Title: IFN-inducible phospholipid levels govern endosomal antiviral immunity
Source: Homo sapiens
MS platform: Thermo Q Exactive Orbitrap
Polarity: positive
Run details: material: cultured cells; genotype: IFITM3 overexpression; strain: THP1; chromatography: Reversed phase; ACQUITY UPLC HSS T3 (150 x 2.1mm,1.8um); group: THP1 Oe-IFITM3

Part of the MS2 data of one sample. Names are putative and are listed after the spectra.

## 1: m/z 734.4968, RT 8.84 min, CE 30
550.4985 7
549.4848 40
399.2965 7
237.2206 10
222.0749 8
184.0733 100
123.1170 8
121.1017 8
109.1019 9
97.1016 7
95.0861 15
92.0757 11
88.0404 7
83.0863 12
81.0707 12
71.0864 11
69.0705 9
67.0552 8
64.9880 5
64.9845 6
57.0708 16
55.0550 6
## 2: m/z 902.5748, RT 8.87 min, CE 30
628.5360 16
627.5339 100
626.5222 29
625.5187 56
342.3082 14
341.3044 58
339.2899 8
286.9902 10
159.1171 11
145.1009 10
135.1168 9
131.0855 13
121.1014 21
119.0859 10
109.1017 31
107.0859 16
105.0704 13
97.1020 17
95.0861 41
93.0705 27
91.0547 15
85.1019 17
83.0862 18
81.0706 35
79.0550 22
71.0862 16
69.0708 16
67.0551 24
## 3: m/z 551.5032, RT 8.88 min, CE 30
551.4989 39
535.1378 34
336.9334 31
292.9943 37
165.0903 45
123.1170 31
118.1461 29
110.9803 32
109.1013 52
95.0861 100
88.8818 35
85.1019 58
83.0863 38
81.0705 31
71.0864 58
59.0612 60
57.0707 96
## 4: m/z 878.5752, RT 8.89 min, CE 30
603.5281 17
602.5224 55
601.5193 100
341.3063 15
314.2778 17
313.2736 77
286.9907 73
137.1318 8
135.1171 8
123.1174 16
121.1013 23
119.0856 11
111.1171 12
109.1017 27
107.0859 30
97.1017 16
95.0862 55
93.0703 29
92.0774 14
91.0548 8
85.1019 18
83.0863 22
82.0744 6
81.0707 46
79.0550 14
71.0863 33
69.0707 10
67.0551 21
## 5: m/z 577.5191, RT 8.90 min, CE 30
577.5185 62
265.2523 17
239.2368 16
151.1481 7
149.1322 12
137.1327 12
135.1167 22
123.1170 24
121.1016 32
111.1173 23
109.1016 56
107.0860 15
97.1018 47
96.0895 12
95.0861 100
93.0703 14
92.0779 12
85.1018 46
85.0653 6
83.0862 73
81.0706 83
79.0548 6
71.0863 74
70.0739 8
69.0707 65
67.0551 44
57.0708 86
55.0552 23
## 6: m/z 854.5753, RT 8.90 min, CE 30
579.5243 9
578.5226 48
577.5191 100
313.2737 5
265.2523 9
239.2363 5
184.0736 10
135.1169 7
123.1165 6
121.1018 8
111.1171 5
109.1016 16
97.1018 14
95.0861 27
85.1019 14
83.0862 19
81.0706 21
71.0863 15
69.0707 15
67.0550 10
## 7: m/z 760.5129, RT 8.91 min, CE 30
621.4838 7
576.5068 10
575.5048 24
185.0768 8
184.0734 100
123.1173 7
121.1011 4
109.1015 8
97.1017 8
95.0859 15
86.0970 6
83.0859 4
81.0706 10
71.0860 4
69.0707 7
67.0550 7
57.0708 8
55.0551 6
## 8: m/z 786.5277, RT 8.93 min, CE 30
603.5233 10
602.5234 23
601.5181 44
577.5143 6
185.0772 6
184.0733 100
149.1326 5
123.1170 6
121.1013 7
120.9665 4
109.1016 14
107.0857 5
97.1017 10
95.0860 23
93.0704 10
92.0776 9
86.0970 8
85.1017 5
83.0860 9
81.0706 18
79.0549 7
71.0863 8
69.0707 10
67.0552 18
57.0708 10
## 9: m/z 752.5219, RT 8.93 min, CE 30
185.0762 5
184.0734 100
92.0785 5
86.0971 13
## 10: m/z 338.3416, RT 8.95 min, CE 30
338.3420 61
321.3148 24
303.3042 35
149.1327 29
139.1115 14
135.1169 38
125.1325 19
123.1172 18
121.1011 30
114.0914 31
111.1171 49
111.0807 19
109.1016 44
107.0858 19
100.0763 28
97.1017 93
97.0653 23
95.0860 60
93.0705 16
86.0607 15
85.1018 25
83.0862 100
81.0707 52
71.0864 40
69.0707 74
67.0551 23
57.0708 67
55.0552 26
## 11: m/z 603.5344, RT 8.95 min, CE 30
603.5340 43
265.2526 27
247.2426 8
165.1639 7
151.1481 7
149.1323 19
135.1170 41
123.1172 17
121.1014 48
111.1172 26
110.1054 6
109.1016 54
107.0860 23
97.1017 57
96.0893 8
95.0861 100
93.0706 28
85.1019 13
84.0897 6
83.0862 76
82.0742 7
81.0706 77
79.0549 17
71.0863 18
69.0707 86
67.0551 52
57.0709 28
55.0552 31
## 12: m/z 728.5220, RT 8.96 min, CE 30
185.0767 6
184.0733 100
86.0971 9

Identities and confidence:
1 (734.4968): C38H73NO10P+; most likely C38H72NO10P as [M+H]+. No structure assigned.
Annotated peaks: 55.0550 C4H7+ | 57.0708 C4H9+ | 64.9880 HO4+ | 67.0552 C5H7+ | 69.0705 C5H9+ | 71.0864 C5H11+ | 81.0707 C6H9+ | 83.0863 C6H11+ | 88.0404 C3H6NO2+ | 95.0861 C7H11+ | 97.1016 C7H13+ | 109.1019 C8H13+ | 121.1017 C9H13+ | 123.1170 C9H15+ | 184.0733 C5H15NO4P+ | 550.4985 C31H69NO4P+
2 (902.5748): Ion formula C45H86NNaO13P+; adduct and structure open. This ion alone may not settle the call.
Annotated peaks: 67.0551 C5H7+ | 69.0708 C5H9+ | 71.0862 C5H11+ | 79.0550 C6H7+ | 81.0706 C6H9+ | 83.0862 C6H11+ | 85.1019 C6H13+ | 91.0547 C7H7+ | 93.0705 C7H9+ | 95.0861 C7H11+ | 97.1020 C7H13+ | 105.0704 C8H9+ | 107.0859 C8H11+ | 109.1017 C8H13+ | 119.0859 C9H11+ | 121.1014 C9H13+ | 131.0855 C10H11+ | 135.1168 C10H15+ | 145.1009 C11H13+ | 159.1171 C12H15+ | 339.2899 C21H39O3+ | 627.5339 C39H72NaO4+
3 (551.5032): Ion formula C35H67O4+; adduct and structure open. Likely class: Glycerolipids. Confidence 0.97.
Annotated peaks: 57.0707 C4H9+ | 71.0864 C5H11+ | 81.0705 C6H9+ | 83.0863 C6H11+ | 85.1019 C6H13+ | 95.0861 C7H11+ | 109.1013 C8H13+ | 123.1170 C9H15+
4 (878.5752): Fragments are those of a phosphatidylinositol. Mass fits PI 36:3, C45H81O13P, as [M+NH4]+.
Annotated peaks: 67.0551 C5H7+ | 69.0707 C5H9+ | 71.0863 C5H11+ | 79.0550 C6H7+ | 81.0707 C6H9+ | 83.0863 C6H11+ | 85.1019 C6H13+ | 91.0548 C7H7+ | 93.0703 C7H9+ | 95.0862 C7H11+ | 97.1017 C7H13+ | 107.0859 C8H11+ | 109.1017 C8H13+ | 111.1171 C8H15+ | 119.0856 C9H11+ | 121.1013 C9H13+ | 123.1174 C9H15+ | 135.1171 C10H15+ | 341.3063 C21H41O3+
5 (577.5191): Ion formula C37H69O4+; adduct and structure open. Likely class: Glycerolipids. Co-elutes with 6, which gives this ion as a fragment: possibly formed in the source.
Annotated peaks: 55.0552 C4H7+ | 57.0708 C4H9+ | 67.0551 C5H7+ | 69.0707 C5H9+ | 71.0863 C5H11+ | 79.0548 C6H7+ | 81.0706 C6H9+ | 83.0862 C6H11+ | 85.0653 C5H9O+ | 85.1018 C6H13+ | 93.0703 C7H9+ | 95.0861 C7H11+ | 97.1018 C7H13+ | 107.0860 C8H11+ | 109.1016 C8H13+ | 111.1173 C8H15+ | 121.1016 C9H13+ | 123.1170 C9H15+ | 135.1167 C10H15+ | 137.1327 C10H17+ | 149.1322 C11H17+ | 151.1481 C11H19+ | 577.5185 C37H69O4+ precursor
6 (854.5753): Lipid: PI 34:1 (C43H81O13P, [M+NH4]+).
Annotated peaks: 67.0550 C5H7+ | 69.0707 C5H9+ | 71.0863 C5H11+ | 81.0706 C6H9+ | 83.0862 C6H11+ | 85.1019 C6H13+ | 95.0861 C7H11+ | 97.1018 C7H13+ | 109.1016 C8H13+ | 111.1171 C8H15+ | 121.1018 C9H13+ | 123.1165 C9H15+ | 135.1169 C10H15+
7 (760.5129): C40H75NO10P+; most likely C40H74NO10P as [M+H]+. No structure assigned. Likely class: Glycerophospholipids.
Annotated peaks: 55.0551 C4H7+ | 57.0708 C4H9+ | 67.0550 C5H7+ | 69.0707 C5H9+ | 71.0860 C5H11+ | 81.0706 C6H9+ | 83.0859 C6H11+ | 86.0970 C5H12N+ | 95.0859 C7H11+ | 97.1017 C7H13+ | 109.1015 C8H13+ | 121.1011 C9H13+ | 123.1173 C9H15+ | 184.0734 C5H15NO4P+ | 575.5048 C37H67O4+
8 (786.5277): phosphatidylserine; PS 36:3; C42H76NO10P; [M+H]+.
Annotated peaks: 57.0708 C4H9+ | 67.0552 C5H7+ | 69.0707 C5H9+ | 71.0863 C5H11+ | 79.0549 C6H7+ | 81.0706 C6H9+ | 83.0860 C6H11+ | 85.1017 C6H13+ | 93.0704 C7H9+ | 95.0860 C7H11+ | 97.1017 C7H13+ | 107.0857 C8H11+ | 109.1016 C8H13+ | 121.1013 C9H13+ | 123.1170 C9H15+ | 149.1326 C11H17+
9 (752.5219): Lipid: PC 34:5 (C42H74NO8P, [M+H]+). Sum composition; the individual chains are not resolved.
Annotated peaks: 86.0971 C5H12N+ | 184.0734 C5H15NO4P+
10 (338.3416): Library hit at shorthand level: FA 22:1 amide | C22H43NO | [M+H]+. Double-bond position and branching are not determined.
Annotated peaks: 55.0552 C4H7+ | 57.0708 C4H9+ | 67.0551 C5H7+ | 69.0707 C5H9+ | 71.0864 C5H11+ | 81.0707 C6H9+ | 83.0862 C6H11+ | 85.1018 C6H13+ | 86.0607 C4H8NO+ | 93.0705 C7H9+ | 95.0860 C7H11+ | 97.0653 C6H9O+ | 97.1017 C7H13+ | 100.0763 C5H10NO+ | 107.0858 C8H11+ | 109.1016 C8H13+ | 111.0807 C7H11O+ | 111.1171 C8H15+ | 114.0914 C6H12NO+ | 121.1011 C9H13+ | 123.1172 C9H15+ | 125.1325 C9H17+ | 135.1169 C10H15+ | 139.1115 C9H15O+ | 149.1327 C11H17+ | 338.3420 C22H44NO+ precursor
11 (603.5344): Ion formula C39H71O4+; adduct and structure open. Likely class: Glycerolipids. Confidence 1.00.
Annotated peaks: 55.0552 C4H7+ | 57.0709 C4H9+ | 67.0551 C5H7+ | 69.0707 C5H9+ | 71.0863 C5H11+ | 79.0549 C6H7+ | 81.0706 C6H9+ | 83.0862 C6H11+ | 85.1019 C6H13+ | 93.0706 C7H9+ | 95.0861 C7H11+ | 97.1017 C7H13+ | 107.0860 C8H11+ | 109.1016 C8H13+ | 111.1172 C8H15+ | 121.1014 C9H13+ | 123.1172 C9H15+ | 135.1170 C10H15+ | 149.1323 C11H17+ | 151.1481 C11H19+ | 165.1639 C12H21+ | 247.2426 C18H31+ | 603.5340 C39H71O4+ precursor
12 (728.5220): PC 32:3, C40H74NO8P, [M+H]+; phosphatidylcholine by its class-specific fragments.
Annotated peaks: 86.0971 C5H12N+ | 184.0733 C5H15NO4P+
